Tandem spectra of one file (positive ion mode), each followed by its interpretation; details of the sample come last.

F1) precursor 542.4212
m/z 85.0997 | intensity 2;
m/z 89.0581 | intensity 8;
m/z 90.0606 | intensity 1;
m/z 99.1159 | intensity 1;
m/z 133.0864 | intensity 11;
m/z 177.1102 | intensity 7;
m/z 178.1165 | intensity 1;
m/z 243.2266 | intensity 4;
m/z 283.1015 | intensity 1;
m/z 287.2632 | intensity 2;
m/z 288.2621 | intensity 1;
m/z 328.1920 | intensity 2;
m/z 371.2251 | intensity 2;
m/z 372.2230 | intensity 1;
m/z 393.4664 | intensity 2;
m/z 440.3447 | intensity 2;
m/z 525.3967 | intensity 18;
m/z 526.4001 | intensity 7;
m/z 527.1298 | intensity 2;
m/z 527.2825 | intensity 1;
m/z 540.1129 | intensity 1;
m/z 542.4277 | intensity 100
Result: C27H60NO9+; most likely C27H56O9 as [M+NH4]+. No structure assigned. Class: Organooxygen compounds. (p = 0.94). It comes off at 148 s.
Possible structures for C27H56O9 [M+NH4]+ (probability): 50% CCCCCCCCCCCOCCOCCOCCOCCOCCOCCOCCOCCO; 50% none of these
Annotated peaks: m/z 542.4277 precursor; m/z 525.3967 C27H57O9+ (loss of NH3); m/z 372.2230 C15H34NO9+; m/z 371.2251 C16H35O9+; m/z 177.1102 C8H17O4+; m/z 133.0864 C6H13O3+; m/z 99.1159 C7H15+; m/z 89.0581 C4H9O2+; m/z 85.0997 C6H13+

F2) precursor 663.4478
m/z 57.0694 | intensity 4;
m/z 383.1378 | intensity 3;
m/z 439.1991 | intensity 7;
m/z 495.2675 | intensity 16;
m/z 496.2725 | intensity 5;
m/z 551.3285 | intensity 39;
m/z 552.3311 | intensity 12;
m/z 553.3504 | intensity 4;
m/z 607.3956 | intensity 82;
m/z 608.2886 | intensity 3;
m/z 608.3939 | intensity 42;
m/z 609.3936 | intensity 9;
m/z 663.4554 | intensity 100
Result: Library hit: Tris(2,4-di-tert-butylphenyl)phosphate; C42H63O4P; [M+H]+; CC(C)(C)c1ccc(OP(=O)(Oc2ccc(C(C)(C)C)cc2C(C)(C)C)Oc2ccc(C(C)(C)C)cc2C(C)(C)C)c(C(C)(C)C)c1. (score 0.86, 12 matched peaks). It comes off at 228 s.
Annotated peaks: m/z 663.4554 precursor; m/z 551.3285 C34H48O4P+; m/z 495.2675 C30H40O4P+; m/z 439.1991 C26H32O4P+; m/z 383.1378 C22H24O4P+

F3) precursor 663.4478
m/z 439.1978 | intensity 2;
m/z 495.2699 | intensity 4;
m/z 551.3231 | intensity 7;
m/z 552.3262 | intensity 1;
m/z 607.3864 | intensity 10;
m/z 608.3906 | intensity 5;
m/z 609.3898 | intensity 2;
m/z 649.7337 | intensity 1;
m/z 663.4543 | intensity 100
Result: Formula C42H63O4P, ion [M+H]+. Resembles Tris(2,4-di-tert-butylphenyl)phosphate (CC(C)(C)c1ccc(OP(=O)(Oc2ccc(C(C)(C)C)cc2C(C)(C)C)Oc2ccc(C(C)(C)C)cc2C(C)(C)C)c(C(C)(C)C)c1) but not peak for peak; possibly an isomer. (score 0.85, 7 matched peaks). It comes off at 227 s.
Annotated peaks: m/z 663.4543 precursor; m/z 607.3864 C38H56O4P+ (loss of C4H8)

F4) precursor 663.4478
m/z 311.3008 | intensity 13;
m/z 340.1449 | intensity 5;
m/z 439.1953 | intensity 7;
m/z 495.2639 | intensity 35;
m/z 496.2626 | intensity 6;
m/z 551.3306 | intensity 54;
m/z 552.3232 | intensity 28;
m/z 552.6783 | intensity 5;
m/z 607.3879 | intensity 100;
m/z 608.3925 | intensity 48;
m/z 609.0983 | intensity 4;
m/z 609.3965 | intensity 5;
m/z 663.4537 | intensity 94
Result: Level 3: C42H63O4P | [M+H]+ | Tris(2,4-di-tert-butylphenyl)phosphate or isomer | CC(C)(C)c1ccc(OP(=O)(Oc2ccc(C(C)(C)C)cc2C(C)(C)C)Oc2ccc(C(C)(C)C)cc2C(C)(C)C)c(C(C)(C)C)c1. Class: Organic acids and derivatives > Organic phosphoric acids and derivatives. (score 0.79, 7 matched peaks). It comes off at 229 s.
Annotated peaks: m/z 663.4537 precursor; m/z 607.3879 C38H56O4P+ (loss of C4H8); m/z 551.3306 C34H48O4P+; m/z 495.2639 C30H40O4P+

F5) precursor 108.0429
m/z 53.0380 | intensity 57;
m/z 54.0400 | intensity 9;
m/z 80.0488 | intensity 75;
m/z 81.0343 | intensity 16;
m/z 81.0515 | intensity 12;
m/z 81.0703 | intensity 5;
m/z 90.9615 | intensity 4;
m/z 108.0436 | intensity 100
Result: Ion formula C6H6NO+; adduct and structure open. (p = 0.99). It comes off at 47 s.
Possible structures (probability): 23% 3-amino-4-hydroxycyclohexa-2,5-dien-1-one, NC1=CC(=O)C=CC1O as [M+H-H2O]+; 5% Pyridine-3-carbaldehyde, O=Cc1cccnc1 as [M+H]+; 72% none of these
Annotated peaks: m/z 108.0436 precursor; m/z 81.0343 C5H5O+ (loss of HCN); m/z 80.0488 C5H6N+ (loss of CO); m/z 53.0380 C4H5+ (loss of C2HNO)

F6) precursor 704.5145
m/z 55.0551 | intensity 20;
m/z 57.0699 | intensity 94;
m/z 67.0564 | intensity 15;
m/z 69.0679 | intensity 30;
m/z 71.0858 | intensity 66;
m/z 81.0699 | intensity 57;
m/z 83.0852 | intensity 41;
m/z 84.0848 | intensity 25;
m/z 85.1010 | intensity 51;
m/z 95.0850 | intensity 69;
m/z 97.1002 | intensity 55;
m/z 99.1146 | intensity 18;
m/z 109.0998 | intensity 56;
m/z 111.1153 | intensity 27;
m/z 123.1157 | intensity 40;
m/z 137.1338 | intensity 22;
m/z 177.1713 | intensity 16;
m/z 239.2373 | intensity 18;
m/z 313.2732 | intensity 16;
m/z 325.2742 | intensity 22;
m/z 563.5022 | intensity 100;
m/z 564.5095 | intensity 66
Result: C38H75NO8P+; most likely C38H74NO8P as [M+H]+. No structure assigned. (p = 0.95). It comes off at 167 s.
Annotated peaks: m/z 564.5095 C32H71NO4P+; m/z 563.5022 C36H67O4+; m/z 325.2742 C20H37O3+; m/z 313.2732 C19H37O3+; m/z 239.2373 C16H31O+; m/z 123.1157 C9H15+; m/z 111.1153 C8H15+; m/z 109.0998 C8H13+; m/z 97.1002 C7H13+; m/z 95.0850 C7H11+; m/z 85.1010 C6H13+; m/z 83.0852 C6H11+; m/z 81.0699 C6H9+; m/z 71.0858 C5H11+; m/z 57.0699 C4H9+; m/z 55.0551 C4H7+

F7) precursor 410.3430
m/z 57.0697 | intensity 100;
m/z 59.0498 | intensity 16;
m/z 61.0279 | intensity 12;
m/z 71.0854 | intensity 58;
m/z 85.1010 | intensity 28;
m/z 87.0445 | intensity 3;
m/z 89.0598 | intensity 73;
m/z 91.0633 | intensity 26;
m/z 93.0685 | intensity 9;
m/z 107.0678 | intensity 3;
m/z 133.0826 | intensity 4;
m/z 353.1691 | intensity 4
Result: Ion formula C21H48NO6+; adduct and structure open. Class: Organooxygen compounds. (p = 0.99). It comes off at 151 s.
Annotated peaks: m/z 93.0685 C7H9+; m/z 85.1010 C6H13+; m/z 71.0854 C5H11+; m/z 61.0279 C2H5O2+; m/z 59.0498 C3H7O+; m/z 57.0697 C4H9+

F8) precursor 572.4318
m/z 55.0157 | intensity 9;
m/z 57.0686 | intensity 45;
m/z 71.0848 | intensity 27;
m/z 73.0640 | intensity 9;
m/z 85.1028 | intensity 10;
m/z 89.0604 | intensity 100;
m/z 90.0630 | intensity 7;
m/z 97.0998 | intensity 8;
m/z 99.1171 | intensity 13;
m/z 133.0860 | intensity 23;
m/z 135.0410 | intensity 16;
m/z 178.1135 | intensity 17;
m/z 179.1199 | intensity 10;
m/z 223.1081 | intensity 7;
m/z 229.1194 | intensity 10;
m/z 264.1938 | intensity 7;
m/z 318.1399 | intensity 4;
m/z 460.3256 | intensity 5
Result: C28H62NO10+; most likely C28H58O10 as [M+NH4]+. No structure assigned. Class: Organooxygen compounds. (p = 0.92). It comes off at 141 s.
Possible structures for C28H58O10 [M+NH4]+ (probability): 53% CCCCCCCCCCOCCOCCOCCOCCOCCOCCOCCOCCOCCO; 4% CC(C)CCCCCCCOCCOCCOCCOCCOCCOCCOCCOCCOCCO; 43% none of these
Annotated peaks: m/z 318.1399 C10H24NO10+; m/z 264.1938 C16H26NO2+; m/z 229.1194 C15H17O2+; m/z 133.0860 C6H13O3+; m/z 99.1171 C7H15+; m/z 97.0998 C7H13+; m/z 89.0604 C4H9O2+; m/z 73.0640 C4H9O+; m/z 71.0848 C5H11+; m/z 57.0686 C4H9+

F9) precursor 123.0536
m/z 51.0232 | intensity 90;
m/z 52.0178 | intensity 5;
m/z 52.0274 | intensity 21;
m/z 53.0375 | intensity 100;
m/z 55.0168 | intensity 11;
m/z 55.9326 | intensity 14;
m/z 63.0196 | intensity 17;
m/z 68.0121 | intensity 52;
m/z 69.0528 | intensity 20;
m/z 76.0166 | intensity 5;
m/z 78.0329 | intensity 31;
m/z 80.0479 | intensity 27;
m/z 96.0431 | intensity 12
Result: C6H6N2O, [M+H]+: Nicotinamide or an isomer (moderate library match). n1cccc(C(N)=O)c1. Compound class: Organoheterocyclic compounds > Pyridines and derivatives. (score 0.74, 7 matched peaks). It comes off at 21 s.
Annotated peaks: m/z 96.0431 C5H6NO+ (loss of HCN); m/z 80.0479 C5H6N+ (loss of HNCO); m/z 78.0329 C5H4N+ (loss of CH3NO); m/z 53.0375 C4H5+ (loss of C2H2N2O); m/z 52.0178 C3H2N+ (loss of C3H5NO); m/z 51.0232 C4H3+ (loss of C2H4N2O)

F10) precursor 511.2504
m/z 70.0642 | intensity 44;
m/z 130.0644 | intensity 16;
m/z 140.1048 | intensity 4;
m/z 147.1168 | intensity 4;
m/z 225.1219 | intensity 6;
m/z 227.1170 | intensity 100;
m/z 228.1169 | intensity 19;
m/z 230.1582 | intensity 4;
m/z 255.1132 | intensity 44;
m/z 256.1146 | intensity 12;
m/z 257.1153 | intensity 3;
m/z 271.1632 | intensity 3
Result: Ion formula C27H35N4O6+; adduct and structure open. (p = 0.97). It comes off at 96 s.
Annotated peaks: m/z 255.1132 C15H15N2O2+; m/z 228.1169 C6H18N3O6+; m/z 227.1170 C14H15N2O+; m/z 225.1219 C11H17N2O3+; m/z 130.0644 C9H8N+; m/z 70.0642 C4H8N+

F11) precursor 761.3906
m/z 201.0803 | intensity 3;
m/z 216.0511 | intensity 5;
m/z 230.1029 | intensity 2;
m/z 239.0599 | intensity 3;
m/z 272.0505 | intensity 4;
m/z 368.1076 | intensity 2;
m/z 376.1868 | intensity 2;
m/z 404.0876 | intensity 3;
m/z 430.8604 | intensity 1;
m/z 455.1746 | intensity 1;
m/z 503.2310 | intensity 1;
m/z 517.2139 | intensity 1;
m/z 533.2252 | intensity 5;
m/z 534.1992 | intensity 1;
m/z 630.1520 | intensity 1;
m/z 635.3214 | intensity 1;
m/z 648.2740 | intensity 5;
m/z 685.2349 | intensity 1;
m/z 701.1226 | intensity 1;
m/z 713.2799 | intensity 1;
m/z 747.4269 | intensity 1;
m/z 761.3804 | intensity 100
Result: No annotation. It comes off at 103 s.

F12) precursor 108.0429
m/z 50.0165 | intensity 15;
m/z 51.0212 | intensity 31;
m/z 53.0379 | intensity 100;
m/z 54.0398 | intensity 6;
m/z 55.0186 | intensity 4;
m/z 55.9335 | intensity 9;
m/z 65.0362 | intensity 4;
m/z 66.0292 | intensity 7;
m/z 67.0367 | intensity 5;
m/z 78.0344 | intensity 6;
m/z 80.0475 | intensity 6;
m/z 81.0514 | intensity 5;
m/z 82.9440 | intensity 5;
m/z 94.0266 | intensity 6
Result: Ion formula C6H6NO+; adduct and structure open. (p = 1.00). It comes off at 48 s.
Annotated peaks: m/z 78.0344 C5H4N+ (loss of CH2O); m/z 53.0379 C4H5+ (loss of C2HNO); m/z 51.0212 C4H3+ (loss of C2H3NO)

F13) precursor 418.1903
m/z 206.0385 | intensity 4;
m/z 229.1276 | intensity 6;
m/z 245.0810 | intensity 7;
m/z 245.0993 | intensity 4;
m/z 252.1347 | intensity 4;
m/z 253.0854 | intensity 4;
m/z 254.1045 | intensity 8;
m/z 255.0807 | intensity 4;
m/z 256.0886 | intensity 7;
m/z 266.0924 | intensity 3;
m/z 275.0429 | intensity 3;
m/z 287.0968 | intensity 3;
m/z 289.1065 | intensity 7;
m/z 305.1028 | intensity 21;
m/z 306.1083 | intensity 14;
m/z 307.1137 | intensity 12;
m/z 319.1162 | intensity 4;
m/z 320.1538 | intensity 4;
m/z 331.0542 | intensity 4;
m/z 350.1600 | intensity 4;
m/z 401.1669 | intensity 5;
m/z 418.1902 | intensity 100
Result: The ion is best explained as C22H26F2N3O3+. It comes off at 87 s.
Annotated peaks: m/z 418.1902 precursor; m/z 401.1669 C22H23F2N2O3+ (loss of NH3); m/z 306.1083 C20H14F2N+; m/z 253.0854 C16H13O3+; m/z 252.1347 C12H18N3O3+; m/z 245.0993 C12H15F2O3+

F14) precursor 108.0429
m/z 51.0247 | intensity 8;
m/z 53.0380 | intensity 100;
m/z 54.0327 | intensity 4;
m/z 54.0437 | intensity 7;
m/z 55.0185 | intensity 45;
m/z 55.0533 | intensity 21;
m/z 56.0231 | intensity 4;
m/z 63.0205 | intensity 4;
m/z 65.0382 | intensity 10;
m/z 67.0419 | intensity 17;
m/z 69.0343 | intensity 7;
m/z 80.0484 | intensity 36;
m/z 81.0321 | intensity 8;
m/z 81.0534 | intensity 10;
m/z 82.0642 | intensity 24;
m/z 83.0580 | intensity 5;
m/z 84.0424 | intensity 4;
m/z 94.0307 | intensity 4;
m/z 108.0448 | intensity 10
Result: Ion formula C6H6NO+; adduct and structure open. (p = 1.00). It comes off at 25 s.
Annotated peaks: m/z 108.0448 precursor; m/z 81.0321 C5H5O+ (loss of HCN); m/z 80.0484 C5H6N+ (loss of CO); m/z 69.0343 C4H5O+ (loss of C2HN); m/z 65.0382 C5H5+ (loss of HNCO); m/z 55.0185 C3H3O+ (loss of C3H3N); m/z 53.0380 C4H5+ (loss of C2HNO)

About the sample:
Source: Antarctic bacteria
Mass spectrometer: Agilent QTOF
Preparation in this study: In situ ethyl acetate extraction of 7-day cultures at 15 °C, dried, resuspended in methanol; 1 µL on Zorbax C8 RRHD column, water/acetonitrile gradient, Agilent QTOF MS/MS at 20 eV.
Run details: medium: SBD; treatment: sodium nitroprusside (SNP)
Dataset: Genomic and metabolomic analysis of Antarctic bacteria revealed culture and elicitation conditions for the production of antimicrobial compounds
Keywords: Metabolome, Antarctic, Bacteria
